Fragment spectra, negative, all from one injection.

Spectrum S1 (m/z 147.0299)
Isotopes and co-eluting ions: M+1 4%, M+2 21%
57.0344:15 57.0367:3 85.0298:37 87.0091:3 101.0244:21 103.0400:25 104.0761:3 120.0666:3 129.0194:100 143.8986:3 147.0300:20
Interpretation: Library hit: 2-Hydroxyglutaric acid; C5H8O5; [M-H]-; O=C(O)CCC(O)C(=O)O. Alternative with the same formula: 3-Hydroxyglutaric acid (O=C(O)CC(O)CC(=O)O). Compound class: Organic acids and derivatives / Hydroxy acids and derivatives. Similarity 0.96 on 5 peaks. RT = 589 s Energy setting: 40.
Peak assignments: m/z 57.0344 C3H5O- (C2H2O4 lost); m/z 85.0298 C4H5O2- (CH2O3 lost); m/z 101.0244 C4H5O3- (CH2O2 lost); m/z 103.0400 C4H7O3- (CO2 lost); m/z 129.0194 C5H5O4- (H2O lost); m/z 147.0300 precursor

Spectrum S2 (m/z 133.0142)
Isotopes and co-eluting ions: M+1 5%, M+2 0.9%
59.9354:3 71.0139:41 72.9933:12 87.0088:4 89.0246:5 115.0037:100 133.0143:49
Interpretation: Composition C4H5O5-; not identified further. Likely class: Hydroxy acids and derivatives. RT = 620 s Energy setting: 40.
Peak assignments: m/z 71.0139 C3H3O2- (CH2O3 lost); m/z 72.9933 C2HO3- (C2H4O2 lost); m/z 89.0246 C3H5O3- (CO2 lost); m/z 115.0037 C4H3O4- (H2O lost); m/z 133.0143 precursor

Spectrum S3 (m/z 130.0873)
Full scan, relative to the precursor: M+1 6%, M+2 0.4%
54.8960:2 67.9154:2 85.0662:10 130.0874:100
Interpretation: Composition C6H12NO2-; not identified further. RT = 1241 s Energy setting: 40.
Peak assignments: m/z 85.0662 C5H9O- (CH3NO lost); m/z 130.0874 precursor

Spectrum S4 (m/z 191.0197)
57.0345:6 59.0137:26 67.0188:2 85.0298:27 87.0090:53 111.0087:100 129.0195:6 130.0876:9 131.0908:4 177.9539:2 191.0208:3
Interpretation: Putatively Citric acid (C6H8O7, [M-H]-): O=C(O)CC(O)(CC(=O)O)C(=O)O. Class: Carboxylic acids and derivatives. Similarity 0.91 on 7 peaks. RT = 789 s Energy setting: 40.
Peak assignments: m/z 57.0345 C3H5O-; m/z 59.0137 C2H3O2- acetate or sugar cross-ring ion; m/z 67.0188 C4H3O-; m/z 85.0298 C4H5O2-; m/z 87.0090 C3H3O3-; m/z 111.0087 C5H3O3- (CH4O4 lost); m/z 129.0195 C5H5O4- (CH2O3 lost); m/z 191.0208 precursor

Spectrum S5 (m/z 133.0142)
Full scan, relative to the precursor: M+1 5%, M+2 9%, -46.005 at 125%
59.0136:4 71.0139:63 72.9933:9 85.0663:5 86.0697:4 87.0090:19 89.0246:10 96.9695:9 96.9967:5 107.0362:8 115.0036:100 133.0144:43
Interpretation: Level 2: Malic acid | C4H6O5 | [M-H]- | C(=O)(O)C(O)CC(=O)O. (Hydroxy acids and derivatives). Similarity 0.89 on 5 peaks. RT = 814 s Energy setting: 40.
Peak assignments: m/z 71.0139 C3H3O2- (CH2O3 lost); m/z 72.9933 C2HO3- (C2H4O2 lost); m/z 87.0090 C3H3O3- (CH2O2 lost); m/z 89.0246 C3H5O3- (CO2 lost); m/z 115.0036 C4H3O4- (H2O lost); m/z 133.0144 precursor

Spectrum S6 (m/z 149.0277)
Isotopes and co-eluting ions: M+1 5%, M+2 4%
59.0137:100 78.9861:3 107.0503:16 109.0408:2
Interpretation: Composition C5H9O3S-; not identified further. RT = 552 s Energy setting: 40.
Peak assignments: m/z 59.0137 C2H3O2- (C3H6OS lost)

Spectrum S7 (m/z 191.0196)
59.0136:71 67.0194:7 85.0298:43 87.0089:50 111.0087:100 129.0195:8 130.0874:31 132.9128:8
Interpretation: Tentative: Citric acid (C6H8O7, [M-H]-), O=C(O)CC(O)(CC(=O)O)C(=O)O, or a close isomer. Belongs to Organic acids and derivatives / Carboxylic acids and derivatives. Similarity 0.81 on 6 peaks. RT = 743 s Energy setting: 40.
Peak assignments: m/z 59.0136 C2H3O2-; m/z 67.0194 C4H3O-; m/z 85.0298 C4H5O2-; m/z 87.0089 C3H3O3-; m/z 111.0087 C5H3O3- (CH4O4 lost); m/z 129.0195 C5H5O4- (CH2O3 lost)

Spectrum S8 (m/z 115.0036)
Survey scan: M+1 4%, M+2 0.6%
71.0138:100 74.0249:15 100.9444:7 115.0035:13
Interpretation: C4H3O4-; most likely C4H4O4 as [M-H]-. No structure assigned. RT = 569 s Energy setting: 40.
Peak assignments: m/z 71.0138 C3H3O2- (CO2 lost); m/z 115.0035 precursor
Ranked candidates for C4H4O4 [M-H]-: 0.39 Fumaric acid, O=C(O)C=CC(=O)O; 0.04 2-methyl-3-oxooxirane-2-carboxylic acid, CC1(C(=O)O)OC1=O; 0.03 3-hydroxy-4-oxobut-2-enoic acid, O=CC(O)=CC(=O)O; 0.54 none of these

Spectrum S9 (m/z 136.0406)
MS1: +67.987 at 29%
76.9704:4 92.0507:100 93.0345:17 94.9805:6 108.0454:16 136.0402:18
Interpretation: C7H6NO2-; most likely C7H7NO2 as [M-H]-. No structure assigned. RT = 726 s Energy setting: 40.
Peak assignments: m/z 92.0507 C6H6N- (CO2 lost); m/z 93.0345 C6H5O- (HNCO lost); m/z 108.0454 C6H6NO- (CO lost); m/z 136.0402 precursor
Ranked candidates for C7H7NO2 [M-H]-: 0.05 2-Aminobenzoic acid, Nc1ccccc1C(=O)O; 0.03 N-hydroxy-N-phenylformamide, O=CN(O)c1ccccc1; 0.03 4-aminobenzoic acid, Nc1ccc(C(=O)O)cc1; 0.89 none of these

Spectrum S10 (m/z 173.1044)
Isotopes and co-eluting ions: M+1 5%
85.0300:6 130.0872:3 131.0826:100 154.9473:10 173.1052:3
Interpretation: [M-H]- of C6H14N4O2: Arginine, NC(N)=NCCCC(N)C(=O)O. Likely class: Carboxylic acids and derivatives. RT = 1021 s Energy setting: 40.
Peak assignments: m/z 85.0300 C4H5O2- (C2H8N4 lost); m/z 131.0826 C5H11N2O2- (CH2N2 lost); m/z 173.1052 precursor
Ranked candidates for C6H14N4O2 [M-H]-: 0.90 Arginine, NC(N)=NCCCC(N)C(=O)O; 0.10 none of these

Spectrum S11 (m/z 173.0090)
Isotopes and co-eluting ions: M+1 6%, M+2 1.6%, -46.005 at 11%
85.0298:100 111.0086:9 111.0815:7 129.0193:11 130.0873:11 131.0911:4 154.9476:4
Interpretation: Composition C6H5O6-; not identified further. Likely class: Carboxylic acids and derivatives. RT = 566 s Energy setting: 40.
Peak assignments: m/z 85.0298 C4H5O2- (C2O4 lost); m/z 111.0086 C5H3O3- (CH2O3 lost); m/z 129.0193 C5H5O4- (CO2 lost)

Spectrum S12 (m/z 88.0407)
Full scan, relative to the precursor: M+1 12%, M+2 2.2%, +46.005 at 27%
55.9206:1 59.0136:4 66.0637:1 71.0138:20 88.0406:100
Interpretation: Composition C3H6NO2-; not identified further. May be an in-source fragment. RT = 637 s Energy setting: 40.
Peak assignments: m/z 59.0136 C2H3O2- (CH3N lost); m/z 71.0138 C3H3O2- (NH3 lost); m/z 88.0406 precursor

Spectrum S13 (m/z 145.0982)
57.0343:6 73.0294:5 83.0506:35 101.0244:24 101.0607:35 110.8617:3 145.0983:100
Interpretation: C6H13N2O2-; most likely C6H14N2O2 as [M-H]-. No structure assigned. RT = 555 s Energy setting: 40.
Peak assignments: m/z 57.0343 C3H5O- (C3H8N2O lost); m/z 73.0294 C3H5O2- (C3H8N2 lost); m/z 83.0506 C5H7O- (CH6N2O lost); m/z 101.0607 C5H9O2- (CH4N2 lost); m/z 145.0983 precursor

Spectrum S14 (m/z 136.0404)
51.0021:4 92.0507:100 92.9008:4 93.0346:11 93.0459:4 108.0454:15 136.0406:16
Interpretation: C7H6NO2-; most likely C7H7NO2 as [M-H]-. No structure assigned. RT = 754 s Energy setting: 40.
Peak assignments: m/z 92.0507 C6H6N- (CO2 lost); m/z 93.0346 C6H5O- (HNCO lost); m/z 108.0454 C6H6NO- (CO lost); m/z 136.0406 precursor
Ranked candidates for C7H7NO2 [M-H]-: 0.05 2-Aminobenzoic acid, Nc1ccccc1C(=O)O; 0.03 N-hydroxy-N-phenylformamide, O=CN(O)c1ccccc1; 0.03 4-aminobenzoic acid, Nc1ccc(C(=O)O)cc1; 0.89 none of these

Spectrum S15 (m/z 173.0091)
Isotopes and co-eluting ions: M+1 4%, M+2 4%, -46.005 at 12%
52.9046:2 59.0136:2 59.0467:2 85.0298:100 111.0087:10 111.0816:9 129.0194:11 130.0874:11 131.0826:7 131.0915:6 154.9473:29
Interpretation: Composition C6H5O6-; not identified further. Likely class: Carboxylic acids and derivatives. RT = 1207 s Energy setting: 40.
Peak assignments: m/z 85.0298 C4H5O2- (C2O4 lost); m/z 111.0087 C5H3O3- (CH2O3 lost); m/z 129.0194 C5H5O4- (CO2 lost)

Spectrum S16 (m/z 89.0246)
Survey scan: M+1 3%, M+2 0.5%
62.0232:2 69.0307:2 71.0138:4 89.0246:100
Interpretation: Composition C3H5O3-; not identified further. May be an in-source fragment. RT = 1302 s Energy setting: 40.
Peak assignments: m/z 71.0138 C3H3O2- (H2O lost); m/z 89.0246 precursor

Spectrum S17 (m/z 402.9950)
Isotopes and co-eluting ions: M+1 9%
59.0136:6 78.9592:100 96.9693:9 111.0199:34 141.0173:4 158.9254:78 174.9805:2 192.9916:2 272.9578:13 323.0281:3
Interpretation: [M-H]-, C9H14N2O12P2, O=c1ccn(C2OC(COP(=O)(O)OP(=O)(O)O)C(O)C2O)c(=O)[nH]1, Uridine 5'-diphosphate [level 2]. (Nucleosides, nucleotides, and analogues / Pyrimidine nucleotides). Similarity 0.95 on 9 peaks. RT = 790 s Energy setting: 40.
Peak assignments: m/z 78.9592 O3P- metaphosphate; m/z 96.9693 H2O4P- dihydrogen phosphate; m/z 111.0199 C4H3N2O2-; m/z 174.9805 C5H4O5P-; m/z 192.9916 C5H6O6P-; m/z 272.9578 C5H7O9P2-; m/z 323.0281 C9H12N2O9P- (HPO3 lost)

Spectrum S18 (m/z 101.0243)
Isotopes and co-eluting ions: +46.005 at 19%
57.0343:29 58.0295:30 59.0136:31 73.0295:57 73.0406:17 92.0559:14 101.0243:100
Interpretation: C4H5O3-; most likely C4H6O3 as [M-H]-. No structure assigned. RT = 1224 s Energy setting: 40.
Peak assignments: m/z 57.0343 C3H5O- (CO2 lost); m/z 59.0136 C2H3O2- (C2H2O lost); m/z 73.0295 C3H5O2- (CO lost); m/z 101.0243 precursor
Ranked candidates for C4H6O3 [M-H]-: 0.36 2-Oxobutyric acid, CCC(=O)C(=O)O; 0.06 Methylmalonic acid semialdehyde, CC(C=O)C(=O)O; 0.05 Methyl pyruvate, COC(=O)C(C)=O; 0.04 3-hydroxybut-2-enoic acid, CC(O)=CC(=O)O; 0.03 1-hydroxybutane-2,3-dione, CC(=O)C(=O)CO (in silico); 0.46 none of these

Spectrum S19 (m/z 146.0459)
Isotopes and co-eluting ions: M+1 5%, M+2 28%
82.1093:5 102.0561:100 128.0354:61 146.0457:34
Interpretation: Composition C5H8NO4-; not identified further. RT = 634 s Energy setting: 40.
Peak assignments: m/z 102.0561 C4H8NO2- (CO2 lost); m/z 128.0354 C5H6NO3- (H2O lost); m/z 146.0457 precursor

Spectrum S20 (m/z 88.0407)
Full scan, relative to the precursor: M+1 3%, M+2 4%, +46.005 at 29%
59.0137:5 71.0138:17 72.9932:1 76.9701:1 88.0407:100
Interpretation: Composition C3H6NO2-; not identified further. RT = 917 s Energy setting: 40.
Peak assignments: m/z 59.0137 C2H3O2- (CH3N lost); m/z 71.0138 C3H3O2- (NH3 lost); m/z 88.0407 precursor

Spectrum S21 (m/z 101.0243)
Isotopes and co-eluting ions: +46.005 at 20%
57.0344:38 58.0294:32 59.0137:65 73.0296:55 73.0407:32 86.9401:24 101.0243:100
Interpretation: C4H5O3-; most likely C4H6O3 as [M-H]-. No structure assigned. RT = 1276 s Energy setting: 40.
Peak assignments: m/z 57.0344 C3H5O- (CO2 lost); m/z 59.0137 C2H3O2- (C2H2O lost); m/z 73.0296 C3H5O2- (CO lost); m/z 101.0243 precursor
Ranked candidates for C4H6O3 [M-H]-: 0.36 2-Oxobutyric acid, CCC(=O)C(=O)O; 0.06 Methylmalonic acid semialdehyde, CC(C=O)C(=O)O; 0.05 Methyl pyruvate, COC(=O)C(C)=O; 0.04 3-hydroxybut-2-enoic acid, CC(O)=CC(=O)O; 0.03 1-hydroxybutane-2,3-dione, CC(=O)C(=O)CO (in silico); 0.46 none of these

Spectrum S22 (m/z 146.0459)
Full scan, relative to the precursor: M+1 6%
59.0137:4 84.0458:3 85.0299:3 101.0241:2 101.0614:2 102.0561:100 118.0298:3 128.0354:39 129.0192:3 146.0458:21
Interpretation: Composition C5H8NO4-; not identified further. Likely class: Carboxylic acids and derivatives. RT = 610 s Energy setting: 40.
Peak assignments: m/z 59.0137 C2H3O2- (C3H5NO2 lost); m/z 102.0561 C4H8NO2- (CO2 lost); m/z 128.0354 C5H6NO3- (H2O lost); m/z 146.0458 precursor

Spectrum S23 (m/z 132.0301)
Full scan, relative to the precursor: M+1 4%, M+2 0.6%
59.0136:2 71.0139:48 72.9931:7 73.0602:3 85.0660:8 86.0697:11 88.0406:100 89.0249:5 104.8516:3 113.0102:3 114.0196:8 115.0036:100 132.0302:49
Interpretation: [M-H]- of C4H7NO4: Aspartic acid, NC(CC(=O)O)C(=O)O. Likely class: Carboxylic acids and derivatives. RT = 645 s Energy setting: 40.
Peak assignments: m/z 71.0139 C3H3O2- (CH3NO2 lost); m/z 72.9931 C2HO3- (C2H5NO lost); m/z 88.0406 C3H6NO2- (CO2 lost); m/z 89.0249 C3H5O3- (HNCO lost); m/z 114.0196 C4H4NO3- (H2O lost); m/z 115.0036 C4H3O4- (NH3 lost); m/z 132.0302 precursor
Ranked candidates for C4H7NO4 [M-H]-: 0.94 Aspartic acid, NC(CC(=O)O)C(=O)O; 0.06 none of these

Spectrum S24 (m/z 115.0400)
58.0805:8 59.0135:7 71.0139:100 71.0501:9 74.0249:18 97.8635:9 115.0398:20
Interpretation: C5H7O3-; most likely C5H8O3 as [M-H]-. No structure assigned. RT = 559 s Energy setting: 40.
Peak assignments: m/z 59.0135 C2H3O2- (C3H4O lost); m/z 71.0139 C3H3O2- (C2H4O lost); m/z 71.0501 C4H7O- (CO2 lost); m/z 115.0398 precursor
Ranked candidates for C5H8O3 [M-H]-: 0.08 3-ethenoxypropanoic acid, C=COCCC(=O)O; 0.05 3-hydroxycyclobutane-1-carboxylic acid, O=C(O)C1CC(O)C1; 0.04 4-methyloxetane-2-carboxylic acid, CC1CC(C(=O)O)O1; 0.03 3-hydroxy-2-methylidenebutanoic acid, C=C(C(=O)O)C(C)O; 0.80 none of these

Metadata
Species: Mus musculus
Acquired on: Thermo Q Exactive Orbitrap
Sample: material: T cells; extract: 80% methanol; chromatography: HILIC; XBridge Amide (100 x 4.6mm,3.5um)
